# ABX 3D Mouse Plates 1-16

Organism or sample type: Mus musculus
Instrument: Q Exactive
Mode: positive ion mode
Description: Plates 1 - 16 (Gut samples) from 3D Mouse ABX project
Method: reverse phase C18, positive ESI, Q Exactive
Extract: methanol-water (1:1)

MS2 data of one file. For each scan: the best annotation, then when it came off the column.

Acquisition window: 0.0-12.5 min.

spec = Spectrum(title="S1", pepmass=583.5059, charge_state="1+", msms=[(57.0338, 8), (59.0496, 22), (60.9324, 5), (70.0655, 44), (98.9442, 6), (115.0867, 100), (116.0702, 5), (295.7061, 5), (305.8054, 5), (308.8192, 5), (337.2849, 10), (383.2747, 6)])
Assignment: Ion C34H67N2O5+, likely [M+H]+ of C34H66N2O5; structure open. Class: Carboxylic acids and derivatives. Retention 8.91 min.
Ranked candidates for C34H66N2O5 [M+H]+: NAOrn 14:0/15:0, CCCCCCCCCCCCCC(=O)OC(CCCCCCC)CCCCCCC(=O)NC(CCCN)C(=O)O: 0.11 | 5-amino-2-(9-decanoyloxynonadecanoylamino)pentanoic acid, CCCCCCCCCCC(CCCCCCCC(=O)NC(CCCN)C(=O)O)OC(=O)CCCCCCCCC: 0.04 | 5-amino-2-(9-undecanoyloxyoctadecanoylamino)pentanoic acid, CCCCCCCCCCC(=O)OC(CCCCCCCCC)CCCCCCCC(=O)NC(CCCN)C(=O)O: 0.04 | not listed: 0.81

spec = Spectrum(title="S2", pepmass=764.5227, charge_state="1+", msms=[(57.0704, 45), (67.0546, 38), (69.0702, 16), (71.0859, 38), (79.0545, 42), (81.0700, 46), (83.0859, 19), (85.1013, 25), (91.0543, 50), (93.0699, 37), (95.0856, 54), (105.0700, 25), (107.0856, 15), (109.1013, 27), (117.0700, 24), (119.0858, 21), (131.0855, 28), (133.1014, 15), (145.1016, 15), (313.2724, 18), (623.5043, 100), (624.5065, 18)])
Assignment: phosphatidylethanolamine; PE 38:6; C43H74NO8P; [M+H]+. Retention 8.74 min.

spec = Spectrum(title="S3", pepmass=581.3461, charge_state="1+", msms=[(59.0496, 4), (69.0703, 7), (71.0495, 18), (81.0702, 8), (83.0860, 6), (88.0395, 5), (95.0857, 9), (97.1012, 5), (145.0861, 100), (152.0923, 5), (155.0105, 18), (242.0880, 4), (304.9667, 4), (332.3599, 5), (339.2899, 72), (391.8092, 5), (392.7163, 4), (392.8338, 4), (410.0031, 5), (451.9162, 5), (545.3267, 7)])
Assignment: Ion C28H54O10P+, likely [M+H]+ of C28H53O10P; structure open. Class: Glycerophospholipids. Retention 7.95 min.

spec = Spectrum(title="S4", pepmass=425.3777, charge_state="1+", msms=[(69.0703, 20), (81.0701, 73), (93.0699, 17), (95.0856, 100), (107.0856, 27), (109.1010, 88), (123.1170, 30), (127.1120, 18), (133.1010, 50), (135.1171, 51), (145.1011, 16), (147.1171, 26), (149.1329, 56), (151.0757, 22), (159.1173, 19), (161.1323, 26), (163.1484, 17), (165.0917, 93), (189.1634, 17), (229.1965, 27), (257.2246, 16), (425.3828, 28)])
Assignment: The ion is C30H49O+. Retention 7.91 min.
Ranked candidates for C30H48O [M+H]+: CC(CCC12CCC(CC1)C2)C1CCC2C3CC=C4CC(O)CCC4(C)C3CCC12C: 0.06 | C#CCCC(C)CCCC(C)C1CCC2C3CC=C4CC(O)CCC4(C)C3CCC12C: 0.05 | not listed: 0.89

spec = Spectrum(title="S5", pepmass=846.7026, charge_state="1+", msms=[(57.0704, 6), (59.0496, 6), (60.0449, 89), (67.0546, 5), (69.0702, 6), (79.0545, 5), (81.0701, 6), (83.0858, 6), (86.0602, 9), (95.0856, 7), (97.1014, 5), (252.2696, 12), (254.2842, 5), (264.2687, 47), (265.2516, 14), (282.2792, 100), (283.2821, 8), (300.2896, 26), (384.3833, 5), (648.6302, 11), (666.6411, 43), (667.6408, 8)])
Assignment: Fragments: 666.6411 C42H84NO4+, 282.2792 C18H36NO+, 264.2687 C18H34N+, 60.0449 C2H6NO+. Ion C48H96NO10+, likely [M+H]+ of C48H95NO10; structure open. Retention 9.04 min.

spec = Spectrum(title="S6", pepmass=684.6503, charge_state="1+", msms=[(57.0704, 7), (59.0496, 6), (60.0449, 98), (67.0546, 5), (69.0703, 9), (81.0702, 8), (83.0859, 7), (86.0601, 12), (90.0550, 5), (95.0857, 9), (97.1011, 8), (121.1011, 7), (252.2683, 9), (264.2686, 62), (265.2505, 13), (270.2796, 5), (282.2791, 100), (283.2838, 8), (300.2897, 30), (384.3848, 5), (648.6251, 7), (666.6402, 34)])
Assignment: Fragments: 666.6402 C42H84NO4+, 300.2897 C18H38NO2+, 282.2791 C18H36NO+, 264.2686 C18H34N+, 86.0601 C4H8NO+, 60.0449 C2H6NO+. The ion is C42H86NO5+. Class: Sphingolipids. Retention 9.03 min.

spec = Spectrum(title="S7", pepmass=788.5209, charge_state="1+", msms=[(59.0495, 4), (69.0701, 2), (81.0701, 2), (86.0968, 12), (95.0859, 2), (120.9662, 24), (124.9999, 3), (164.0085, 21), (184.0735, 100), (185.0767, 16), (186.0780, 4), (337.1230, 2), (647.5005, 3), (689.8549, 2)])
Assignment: Formula only (level 4): ion C45H75NO8P+; adduct uncertain. Retention 9.23 min.

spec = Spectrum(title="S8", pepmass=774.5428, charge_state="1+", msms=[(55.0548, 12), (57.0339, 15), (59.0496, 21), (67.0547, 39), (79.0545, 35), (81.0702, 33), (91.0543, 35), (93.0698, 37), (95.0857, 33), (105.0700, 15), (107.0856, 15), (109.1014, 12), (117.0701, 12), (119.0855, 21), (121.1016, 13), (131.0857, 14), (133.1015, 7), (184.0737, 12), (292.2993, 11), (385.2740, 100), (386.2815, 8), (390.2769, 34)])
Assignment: Fragments: 390.2769 C20H41NO4P+, 385.2740 C25H37O3+, 93.0698 C7H9+, 91.0543 C7H7+, 79.0545 C6H7+, 67.0547 C5H7+. The ion is C45H77NO7P+. Retention 9.16 min.

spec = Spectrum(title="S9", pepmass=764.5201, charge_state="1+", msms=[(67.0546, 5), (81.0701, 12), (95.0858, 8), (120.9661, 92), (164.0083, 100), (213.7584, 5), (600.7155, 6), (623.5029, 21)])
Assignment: Fragment formulas: 164.0083 C2H8NNaO4P+, 81.0701 C6H9+. Lipid PE 36:3 (C41H76NO8P, [M+Na]+); chains and positions are not fixed. Retention 11.74 min.
